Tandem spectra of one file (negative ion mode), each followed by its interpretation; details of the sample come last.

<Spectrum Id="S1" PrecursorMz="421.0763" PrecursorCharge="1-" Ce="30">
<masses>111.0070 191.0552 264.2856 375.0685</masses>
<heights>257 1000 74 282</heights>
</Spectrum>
The ion is C17H18NaO11-. This ion alone may not settle the call. Eluted at 58 s.
Fragment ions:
- 375.0685 C16H16NaO9- (loss of CH2O2)
- 191.0552 C7H11O6-
- 111.0070 C3H4NaO3-

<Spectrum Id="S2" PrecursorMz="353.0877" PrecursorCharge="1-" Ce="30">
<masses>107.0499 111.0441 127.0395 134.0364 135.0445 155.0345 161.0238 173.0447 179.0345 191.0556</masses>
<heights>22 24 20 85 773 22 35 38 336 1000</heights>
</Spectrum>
[M-H]-, C16H18O9, O=C(C=Cc1ccc(O)c(O)c1)OC1CC(O)(C(=O)O)CC(O)C1O, Chlorogenic Acid [level 2]. Eluted at 60 s.
Fragment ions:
- 191.0556 C7H11O6- quinate
- 179.0345 C9H7O4- caffeate
- 173.0447 C7H9O5- from *C1CC(O)(C(=O)O)CC(O)C1O
- 161.0238 C9H5O3- from *C(=O)C=Cc1ccc(O)c(O)c1
- 155.0345 C7H7O4-
- 135.0445 C8H7O2- from *C=Cc1ccc(O)c(O)c1
- 127.0395 C6H7O3-
- 111.0441 C6H7O2-
- 107.0499 C7H7O-

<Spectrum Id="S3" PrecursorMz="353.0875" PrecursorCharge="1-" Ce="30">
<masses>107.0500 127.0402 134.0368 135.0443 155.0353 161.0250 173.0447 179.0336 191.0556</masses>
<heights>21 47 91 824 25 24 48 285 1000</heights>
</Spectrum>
C16H18O9, seen as [M-H]-. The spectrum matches Chlorogenic Acid, O=C(C=Cc1ccc(O)c(O)c1)OC1CC(O)(C(=O)O)CC(O)C1O (MSI level 2). Eluted at 70 s.
Fragment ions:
- 191.0556 C7H11O6- quinate
- 179.0336 C9H7O4- caffeate
- 173.0447 C7H9O5- from *C1CC(O)(C(=O)O)CC(O)C1O
- 161.0250 C9H5O3- from *C(=O)C=Cc1ccc(O)c(O)c1
- 155.0353 C7H7O4-
- 135.0443 C8H7O2- from *C=Cc1ccc(O)c(O)c1
- 127.0402 C6H7O3-
- 107.0500 C7H7O-

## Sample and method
Source: Ipomoea batatas
Acquired on: Shimadzu LCMS-9030
Sample: method: reversed-phase C18, negative mode, Shimadzu LCMS-9030 qTOF; material: leaves; strain: Atacama; extract: 80% methanol; number: 1; chromatography: Reversed phase; Shim pack Velox C18 (100 x 2.1 mm, 2.7 um)
Project: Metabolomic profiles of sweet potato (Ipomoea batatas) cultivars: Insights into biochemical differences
